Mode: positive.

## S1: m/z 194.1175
{58.066(165) <C3H8N+> | 81.034(76) <C5H5O+> | 109.028(72) <C6H5O2+> | 135.044(476) <C8H7O2+> | 136.047(51) | 141.970(24) | 170.973(47) | 177.055(23) | 188.924(36) | 194.118(999) <precursor>}
Composition C11H16NO2+; not identified further. (p = 1.00). RT = 0.0 min.
Structure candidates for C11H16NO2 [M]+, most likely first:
  (4-carboxyphenyl)methyl-trimethylazanium, C[N+](C)(C)Cc1ccc(C(=O)O)cc1: 0.30
  (3-carboxyphenyl)methyl-trimethylazanium, C[N+](C)(C)Cc1cccc(C(=O)O)c1: 0.04
  none of these: 0.66

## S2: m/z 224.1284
{58.066(139) <C3H8N+> | 60.081(82) <C3H10N+> | 79.055(96) <C6H7+> | 93.070(292) <C7H9+> | 121.065(206) <C8H9O+> | 155.975(240) | 165.055(449) <C9H9O3+> | 177.957(177) | 200.972(193) | 224.128(999) <precursor>}
Composition C12H18NO3+; not identified further. (p = 1.00). RT = 0.1 min

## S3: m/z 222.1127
{58.066(511) <C3H8N+> | 90.977(301) | 91.054(145) <C7H7+> | 119.049(470) <C8H7O+> | 120.053(44) | 135.044(138) <C8H7O2+> | 163.039(234) <C9H7O3+> | 178.123(517) <C11H16NO+> | 179.126(54) | 222.113(999) <precursor>}
Composition C12H16NO3+; not identified further. (p = 1.00). RT = 0.1 min.
Structure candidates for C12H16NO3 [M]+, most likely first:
  C[N+](C)(C)CC(=O)c1ccc(C(=O)O)cc1 (in silico): 0.09
  C[N+](C)(C)C(C(=O)O)C(=O)c1ccccc1 (in silico): 0.07
  none of these: 0.84

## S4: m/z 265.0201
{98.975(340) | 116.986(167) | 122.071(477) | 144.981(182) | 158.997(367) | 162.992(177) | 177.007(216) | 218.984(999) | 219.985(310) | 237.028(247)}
Unknown. RT = 0.3 min

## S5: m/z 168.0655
{56.965(23) | 73.029(36) <C3H5O2+> | 84.960(83) | 96.044(196) <C5H6NO+> | 128.024(24) | 137.071(37) | 144.998(34) | 150.055(93) <C8H8NO2+> | 151.086(28) | 168.066(999) <precursor>}
Composition C8H10NO3+; not identified further. (p = 0.99). RT = 0.4 min

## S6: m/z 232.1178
{68.050(478) <C4H6N+> | 71.049(961) <C4H7O+> | 85.029(594) <C4H5O2+> | 98.060(460) <C5H8NO+> | 126.091(371) <C7H12NO+> | 152.071(560) <C8H10NO2+> | 182.081(697) <C9H12NO3+> | 196.097(457) <C10H14NO3+> | 214.107(900) <C10H16NO4+> | 232.118(999) <precursor>}
Composition C10H18NO5+; not identified further. (p = 0.98). RT = 0.4 min

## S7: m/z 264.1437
{57.034(287) <C3H5O+> | 69.034(305) <C4H5O+> | 73.029(450) <C3H5O2+> | 85.029(612) <C4H5O2+> | 97.028(530) <C5H5O2+> | 115.039(541) <C5H7O3+> | 133.050(360) <C5H9O4+> | 214.107(677) <C10H16NO4+> | 246.134(999) <C11H20NO5+> | 264.146(488) <precursor>}
C11H22NO6+; most likely C11H21NO6 as [M+H]+. No structure assigned. (p = 0.84). RT = 0.4 min.
Structure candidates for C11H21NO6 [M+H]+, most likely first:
  N-cyclopentyl-2,3,4,5,6-pentahydroxyhexanamide, O=C(NC1CCCC1)C(O)C(O)C(O)C(O)CO: 0.19
  2,3,4,5,6-pentahydroxy-1-piperidin-1-ylhexan-1-one, O=C(C(O)C(O)C(O)C(O)CO)N1CCCCC1: 0.04
  none of these: 0.77

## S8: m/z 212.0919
{70.065(294) <C4H8N+> | 85.028(107) <C4H5O2+> | 87.044(280) <C4H7O2+> | 108.044(140) <C6H6NO+> | 126.055(120) <C6H8NO2+> | 152.071(119) <C8H10NO2+> | 180.065(227) <C9H10NO3+> | 194.081(557) <C10H12NO3+> | 194.117(104) | 212.092(999) <precursor>}
C10H14NO4+; most likely C10H13NO4 as [M+H]+. No structure assigned. (p = 0.85). RT = 0.4 min.
Structure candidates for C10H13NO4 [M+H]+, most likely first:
  methyl 3-hydroxytyrosinate, COC(=O)C(N)Cc1ccc(O)c(O)c1: 0.16
  none of these: 0.84

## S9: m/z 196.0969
{85.029(181) <C4H5O2+> | 96.044(346) <C5H6NO+> | 101.060(196) <C5H9O2+> | 119.049(225) <C8H7O+> | 137.060(881) <C8H9O2+> | 140.023(164) | 147.044(427) <C9H7O2+> | 151.039(147) <C8H7O3+> | 178.086(272) <C10H12NO2+> | 196.097(999) <precursor>}
Composition C10H14NO3+; not identified further. (p = 0.99). RT = 0.4 min

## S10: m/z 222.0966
{69.034(102) <C4H5O+> | 73.029(333) <C3H5O2+> | 97.028(121) <C5H5O2+> | 115.039(271) <C5H7O3+> | 143.034(999) <C6H7O4+> | 144.037(74) | 159.065(150) <C7H11O4+> | 187.060(193) <C8H11O5+> | 205.071(290) <C8H13O6+>}
C8H16NO6+; most likely C8H12O6 as [M+NH4]+. No structure assigned. (p = 1.00). RT = 0.4 min

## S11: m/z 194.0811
{58.066(151) <C3H8N+> | 81.034(95) <C5H5O+> | 97.065(105) <C6H9O+> | 121.065(77) <C8H9O+> | 135.044(522) <C8H7O2+> | 139.076(77) <C8H11O2+> | 149.060(70) <C9H9O2+> | 176.071(139) <C10H10NO2+> | 177.054(85) <C10H9O3+> | 194.081(999) <precursor>}
Composition C10H12NO3+; not identified further. (p = 0.99). RT = 0.5 min

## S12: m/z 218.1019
{85.029(814) <C4H5O2+> | 97.029(559) <C5H5O2+> | 99.044(508) <C5H7O2+> | 123.044(537) <C7H7O2+> | 137.060(759) <C8H9O2+> | 139.039(411) <C7H7O3+> | 141.054(493) <C7H9O3+> | 155.070(895) <C8H11O3+> | 183.065(547) <C9H11O4+> | 201.076(999) <C9H13O5+>}
Composition C9H16NO5+; not identified further. (p = 1.00). RT = 0.6 min

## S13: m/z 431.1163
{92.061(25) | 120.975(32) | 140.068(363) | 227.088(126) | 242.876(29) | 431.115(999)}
Not annotated. RT = 0.6 min

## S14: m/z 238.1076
{97.029(70) <C5H5O2+> | 151.039(252) <C8H7O3+> | 164.071(167) <C9H10NO2+> | 175.075(59) <C11H11O2+> | 179.070(493) <C10H11O3+> | 193.050(80) <C10H9O4+> | 196.097(154) <C10H14NO3+> | 206.081(256) <C11H12NO3+> | 220.097(100) <C12H14NO3+> | 238.108(999) <precursor>}
Composition C12H16NO4+; not identified further. (p = 0.99). RT = 0.6 min

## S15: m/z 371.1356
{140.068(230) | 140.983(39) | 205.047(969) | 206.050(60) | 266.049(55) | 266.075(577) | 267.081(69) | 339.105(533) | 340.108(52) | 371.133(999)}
Not annotated. RT = 0.7 min

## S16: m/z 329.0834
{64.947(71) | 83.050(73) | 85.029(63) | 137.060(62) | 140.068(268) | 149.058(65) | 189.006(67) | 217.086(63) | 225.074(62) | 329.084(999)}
Not annotated. RT = 0.7 min

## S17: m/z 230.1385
{67.055(510) <C5H7+> | 84.960(571) | 85.029(508) <C4H5O2+> | 86.097(905) <C5H12N+> | 107.049(751) <C7H7O+> | 111.044(606) <C6H7O2+> | 139.075(560) <C8H11O2+> | 151.076(602) <C9H11O2+> | 165.091(576) <C10H13O2+> | 167.070(999) <C9H11O3+>}
Composition C11H20NO4+; not identified further. (p = 0.97). RT = 0.7 min

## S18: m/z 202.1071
{55.018(44) <C3H3O+> | 85.029(77) <C4H5O2+> | 93.070(146) <C7H9+> | 97.065(48) <C6H9O+> | 111.080(156) <C7H11O+> | 121.065(77) <C8H9O+> | 125.060(81) <C7H9O2+> | 139.075(999) <C8H11O2+> | 167.070(437) <C9H11O3+> | 185.081(140) <C9H13O4+>}
Composition C9H16NO4+; not identified further. (p = 1.00). RT = 0.7 min

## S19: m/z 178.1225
{58.066(204) <C3H8N+> | 59.073(21) | 91.054(116) <C7H7+> | 97.065(56) <C6H9O+> | 119.049(485) <C8H7O+> | 120.052(42) | 128.951(33) | 141.091(33) | 147.044(71) | 178.123(999) <precursor>}
Composition C11H16NO+; not identified further. (p = 1.00). RT = 0.8 min.
Structure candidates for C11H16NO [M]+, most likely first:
  (3-formylphenyl)methyl-trimethylazanium, C[N+](C)(C)Cc1cccc(C=O)c1: 0.34
  (2-formylphenyl)methyl-trimethylazanium, C[N+](C)(C)Cc1ccccc1C=O: 0.27
  trimethyl(phenacyl)azanium, C[N+](C)(C)CC(=O)c1ccccc1: 0.16
  (4-formylphenyl)methyl-trimethylazanium, C[N+](C)(C)Cc1ccc(C=O)cc1: 0.04
  none of these: 0.19

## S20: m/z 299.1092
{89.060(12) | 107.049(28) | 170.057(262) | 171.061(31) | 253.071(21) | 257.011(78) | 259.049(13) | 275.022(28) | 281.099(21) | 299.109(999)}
Unassigned. RT = 0.9 min

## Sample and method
Sample origin: Mus musculus
MS platform: Q Exactive
Preparation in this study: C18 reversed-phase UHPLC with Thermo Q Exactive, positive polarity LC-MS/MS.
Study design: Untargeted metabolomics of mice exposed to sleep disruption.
Strain: C57BL/6N
Method: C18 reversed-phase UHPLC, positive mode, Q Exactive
Treatment: sleep disruption (group not specified)
Dataset: ONR MouseStudy
Accession: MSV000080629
